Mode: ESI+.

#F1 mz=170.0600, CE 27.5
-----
    170.0596=100 C11H8NO+ (precursor)
    115.0540=65 C9H7+ (loss of C2HNO)
    142.0650=46 C10H8N+ (loss of CO)
    152.0700=11
    134.0597=9
    140.0495=8 C10H6N+ (loss of CH2O)
    56.9650=8
    116.0497=8 C8H6N+ (loss of C3H2O)
    84.0441=6
    124.0755=6
-----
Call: Ion formula C11H8NO+; adduct and structure open.

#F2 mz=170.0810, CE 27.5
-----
    152.0703=100 C8H10NO2+ (loss of H2O)
    134.0598=96 C8H8NO+ (loss of 2 H2O)
    170.0809=18 C8H12NO3+ (precursor)
    124.0754=7 C7H10NO+ (loss of CH2O2)
    96.0807=3 C6H10N+ (loss of C2H2O3)
    106.0648=2 C7H8N+ (loss of CH2O2 + H2O)
    79.0540=2 C6H7+ (loss of C2H5NO3)
    123.0673=1
-----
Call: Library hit: pyridoxine; C8H11NO3; [M+H]+; Cc1ncc(CO)c(CO)c1O. Compound class: Pyridines and derivatives. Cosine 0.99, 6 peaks.

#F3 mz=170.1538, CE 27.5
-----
    86.0963=100 C5H12N+ (loss of C5H8O)
    57.0701=98 C4H9+
    69.0698=77 C5H9+
    85.0647=66 C5H9O+ (loss of C5H11N)
    84.0442=62 C4H6NO+ (loss of C6H14)
    170.1535=37 C10H20NO+ (precursor)
    102.0912=32 C5H12NO+ (loss of C5H8)
    163.0384=26
    152.0704=21
    130.0498=21
-----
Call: Ion formula C10H20NO+; adduct and structure open.
Ranked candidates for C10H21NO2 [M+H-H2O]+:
  0.17 N-(4-hydroxypentyl)pentanamide, CCCCC(=O)NCCCC(C)O
  0.04 N-(3-hydroxypentyl)pentanamide, CCCCC(=O)NCCC(O)CC
  0.79 something else

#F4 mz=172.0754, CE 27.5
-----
    144.0806=100 C10H10N+ (loss of CO)
    145.0840=21
    155.0684=10
    143.0728=5
    157.0713=4
    117.0695=3
    56.9650=2
    103.0538=2
    98.9751=2
    115.0539=1
-----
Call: Ion formula C11H10NO+; adduct and structure open.
Ranked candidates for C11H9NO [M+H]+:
  0.34 2-(1H-indol-3-yl)prop-2-enal, C=C(C=O)c1c[nH]c2ccccc12
  0.66 something else

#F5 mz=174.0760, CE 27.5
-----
    97.0282=100 C5H5O2+ (loss of C2H7NO2)
    174.0758=67 C7H12NO4+ (precursor)
    60.0445=38 C2H6NO+
    84.0442=36 C4H6NO+ (loss of C3H6O3)
    114.0548=35 C5H8NO2+ (loss of C2H4O2)
    69.0334=22 C4H5O+
    85.0282=17 C4H5O2+ (loss of C3H7NO2)
    96.0442=12 C5H6NO+ (loss of C2H6O3)
    57.0337=11 C3H5O+
    102.0546=9 C4H8NO2+ (loss of C3H4O2)
-----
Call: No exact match. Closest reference: Kanosamine, NC(C(O)C=O)C(O)C(O)CO ([M+H-H2O]+ 162.0761), shifted by +12.0000 (+C). Ion formula C7H12NO4+. The link is tentative.

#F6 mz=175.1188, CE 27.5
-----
    70.0651=100 C4H8N+
    60.0558=27
    116.0704=22 C5H10NO2+ (loss of CH5N3)
    175.1187=19 C6H15N4O2+ (precursor)
    130.0974=9 C5H12N3O+ (loss of CH3NO)
    158.0925=5 C6H12N3O2+ (loss of NH3)
    72.0806=5 C4H10N+
    112.0868=3 C5H10N3+ (loss of CH5NO2)
    132.0212=2
-----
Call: Putatively Arginine (C6H14N4O2, [M+H]+): N=C(N)NCCCC(N)C(=O)O. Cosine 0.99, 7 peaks.

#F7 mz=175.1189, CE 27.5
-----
    70.0651=100 C4H8N+
    60.0558=30
    175.1187=21 C6H15N4O2+ (precursor)
    116.0704=20 C5H10NO2+ (loss of CH5N3)
    130.0973=10 C5H12N3O+ (loss of CH3NO)
    158.0922=5 C6H12N3O2+ (loss of NH3)
    72.0807=4 C4H10N+
    112.0868=3 C5H10N3+ (loss of CH5NO2)
    71.0491=2 C4H7O+
-----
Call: C6H14N4O2, seen as [M+H]+. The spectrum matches Arginine, N=C(N)NCCCC(N)C(=O)O (MSI level 2). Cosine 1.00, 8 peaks.

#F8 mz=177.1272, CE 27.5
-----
    177.1269=100 C12H17O+ (precursor)
    119.0854=64 C9H11+ (loss of C3H6O)
    137.0960=60 C9H13O+ (loss of C3H4)
    91.0540=26 C7H7+ (loss of C5H10O)
    133.1009=25 C10H13+ (loss of C2H4O)
    105.0697=23 C8H9+ (loss of C4H8O)
    161.0957=21 C11H13O+ (loss of CH4)
    135.0803=21 C9H11O+ (loss of C3H6)
    149.1323=17 C11H17+ (loss of CO)
    88.0212=8
-----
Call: Ion formula C12H17O+; adduct and structure open.

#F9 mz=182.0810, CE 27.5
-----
    136.0754=100 C8H10NO+ (loss of CH2O2)
    123.0437=60 C7H7O2+ (loss of C2H5NO)
    91.0540=55 C7H7+ (loss of C2H5NO3)
    119.0488=52 C8H7O+ (loss of CH5NO2)
    95.0489=22 C6H7O+ (loss of C3H5NO2)
    165.0543=20 C9H9O3+ (loss of NH3)
    147.0437=15 C9H7O2+ (loss of H2O + NH3)
    182.0807=3 C9H12NO3+ (precursor)
    107.0488=2 C7H7O+ (loss of C2H5NO2)
    118.0646=2 C8H8N+ (loss of CH2O2 + H2O)
-----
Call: C9H11NO3, seen as [M+H]+. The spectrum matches Tyrosine, NC(Cc1ccc(O)cc1)C(=O)O (MSI level 2). Belongs to Organic acids and derivatives > Carboxylic acids and derivatives.

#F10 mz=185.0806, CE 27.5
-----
    125.0595=100 C7H9O2+ (loss of C2H4O2)
    153.0544=91 C8H9O3+ (loss of CH4O)
    154.0622=45 C8H10O3+•
    110.0360=41 C6H6O2+•
    139.0387=31 C7H7O3+ (loss of C2H6O)
    185.0805=25 C9H13O4+ (precursor)
    111.0438=14 C6H7O2+ (loss of C3H6O2)
    127.0387=10 C6H7O3+ (loss of C3H6O)
    95.0124=10 C5H3O2+ (loss of C4H10O2)
    170.0572=9
-----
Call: C9H12O4, seen as [M+H]+. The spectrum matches 3,4,5-Trimethoxyphenol, COc1cc(O)cc(OC)c1OC (MSI level 2). Compound class: Benzenoids / Phenols.

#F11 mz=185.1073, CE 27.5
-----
    168.0804=100 C12H10N+ (loss of NH3)
    185.1070=45 C12H13N2+ (precursor)
    144.0805=34 C10H10N+ (loss of C2H3N)
    138.9892=20
    156.0804=20 C11H10N+ (loss of CH3N)
    120.9786=18
    181.0281=15
    167.0719=14 C12H9N+•
    139.0177=12
    158.0961=11 C11H12N+ (loss of HCN)
-----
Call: Ion formula C12H13N2+; adduct and structure open.

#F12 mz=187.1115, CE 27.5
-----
    187.1113=100 C13H15O+ (precursor)
    172.0877=67 C12H12O+•
    158.0725=58 C11H10O+•
    159.0802=54 C11H11O+ (loss of C2H4)
    131.0853=33 C10H11+ (loss of C3H4O)
    157.0648=22 C11H9O+ (loss of C2H6)
    129.0694=20 C10H9+ (loss of C3H6O)
    141.0694=17 C11H9+ (loss of C2H6O)
    159.1163=16 C12H15+ (loss of CO)
    144.0932=15 C11H12+•
-----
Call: Ion formula C13H15O+; adduct and structure open.

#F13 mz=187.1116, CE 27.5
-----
    187.1113=100 C13H15O+ (precursor)
    172.0880=67 C12H12O+•
    158.0725=62 C11H10O+•
    159.0802=56 C11H11O+ (loss of C2H4)
    131.0853=30 C10H11+ (loss of C3H4O)
    104.9923=28
    157.0645=25 C11H9O+ (loss of C2H6)
    88.0214=22
    141.0700=17 C11H9+ (loss of C2H6O)
    145.0647=17 C10H9O+ (loss of C3H6)
-----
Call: Ion formula C13H15O+; adduct and structure open.

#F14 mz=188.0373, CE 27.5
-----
    188.0372=100 C7H10NO3S+ (precursor)
    170.0265=19 C7H8NO2S+ (loss of H2O)
    112.0213=7 C5H6NS+ (loss of C2H4O3)
    85.0105=6 C4H5S+
    140.0161=4 C6H6NOS+ (loss of CH4O2)
    158.0265=3 C6H8NO2S+ (loss of CH2O)
    157.0188=2 C6H7NO2S+•
    53.0387=2 C4H5+
    70.9948=1 C3H3S+
    103.0208=1 C4H7OS+ (loss of C3H3NO2)
-----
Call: Ion C7H10NO3S+, likely [M+H]+ of C7H9NO3S; structure open.
Ranked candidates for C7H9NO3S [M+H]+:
  0.18 5-(2-hydroxyethyl)-4-methyl-1,3-thiazole-2-carboxylic acid, Cc1nc(C(=O)O)sc1CCO
  0.03 Nc1sc(CCO)cc1C(=O)O (in silico)
  0.79 something else

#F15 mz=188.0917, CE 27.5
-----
    84.0442=100 C4H6NO+
    85.0281=24 C4H5O2+
    188.0913=16 C8H14NO4+ (precursor)
    146.0598=15
    118.0647=12
    61.0285=11 C2H5O2+
    87.0440=10 C4H7O2+
    128.0704=8 C6H10NO2+ (loss of C2H4O2)
    83.0489=5 C5H7O+
    56.9649=5
-----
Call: Ion formula C8H14NO4+; adduct and structure open. Class: Organooxygen compounds.

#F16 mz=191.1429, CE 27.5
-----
    133.1008=100 C10H13+ (loss of C3H6O)
    105.0696=21 C8H9+ (loss of C5H10O)
    107.0853=20 C8H11+ (loss of C5H8O)
    121.1009=16 C9H13+ (loss of C4H6O)
    137.0958=15 C9H13O+ (loss of C4H6)
    91.0539=12 C7H7+
    56.9650=11
    131.0852=10 C10H11+ (loss of C3H8O)
    149.1324=9 C11H17+ (loss of C2H2O)
    191.1427=9 C13H19O+ (precursor)
-----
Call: Ion formula C13H19O+; adduct and structure open.

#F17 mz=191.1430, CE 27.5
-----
    107.0854=100 C8H11+ (loss of C5H8O)
    121.1010=100 C9H13+ (loss of C4H6O)
    191.1427=88 C13H19O+ (precursor)
    121.0646=63 C8H9O+ (loss of C5H10)
    105.0698=51 C8H9+ (loss of C5H10O)
    93.0697=47 C7H9+ (loss of C6H10O)
    131.0853=47 C10H11+ (loss of C3H8O)
    173.1321=45 C13H17+ (loss of H2O)
    133.1010=43 C10H13+ (loss of C3H6O)
    135.0802=36 C9H11O+ (loss of C4H8)
-----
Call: Level 3: related to the [M+H-2H2O]+ ion of Dihydrojasmonic Acid, CCCCCC1C(=O)CCC1CC(=O)O, with +CH2 (+14.0157 Da). That gives C13H19O+. Probably one more CH2 (methylated form or homolog); the site is not known. The link is tentative.

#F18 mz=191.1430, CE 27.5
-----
    149.0959=100 C10H13O+ (loss of C3H6)
    191.1427=50 C13H19O+ (precursor)
    107.0854=38 C8H11+ (loss of C5H8O)
    105.0697=32 C8H9+ (loss of C5H10O)
    56.9649=28
    121.1010=28 C9H13+ (loss of C4H6O)
    133.1011=25 C10H13+ (loss of C3H6O)
    93.0696=24 C7H9+ (loss of C6H10O)
    95.0852=24 C7H11+ (loss of C6H8O)
    91.0540=20 C7H7+
-----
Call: Ion formula C13H19O+; adduct and structure open.

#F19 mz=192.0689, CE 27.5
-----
    104.0526=100 C4H10NS+ (loss of C3H4O3)
    98.0598=89 C5H8NO+ (loss of C2H6O2S)
    56.0497=83 C3H6N+
    61.0108=60 C2H5S+
    144.0653=55 C6H10NO3+ (loss of CH4S)
    133.0315=37 C5H9O2S+ (loss of C2H5NO)
    150.0581=27 C5H12NO2S+ (loss of C2H2O)
    102.0548=17 C4H8NO2+ (loss of C3H6OS)
    150.9687=16
    146.0625=12 C6H12NOS+ (loss of CH2O2)
-----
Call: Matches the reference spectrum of N-acetyl-dl-methionine. Formula C7H13NO3S, ion [M+H]+, structure CSCCC(N=C(C)O)C(=O)O. The isomer CCCC(=O)NC(CS)C(=O)O fits about as well.

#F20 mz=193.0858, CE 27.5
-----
    105.0697=100 C8H9+ (loss of C3H4O3)
    133.0644=73 C9H9O+ (loss of C2H4O2)
    165.0905=55 C10H13O2+ (loss of CO)
    79.0541=52 C6H7+
    193.0852=51 C11H13O3+ (precursor)
    133.0282=47 C8H5O2+ (loss of C3H8O)
    137.0595=41 C8H9O2+ (loss of C3H4O)
    91.0541=39 C7H7+
    103.0540=36 C8H7+ (loss of C3H6O3)
    118.0412=34 C8H6O+•
-----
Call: Ion formula C11H13O3+; adduct and structure open.

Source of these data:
Study organism: Manihot esculenta
Acquired on: Q Exactive
Title: Reference metabolome of Manihot esculenta, several tissues, redundant spectra removed
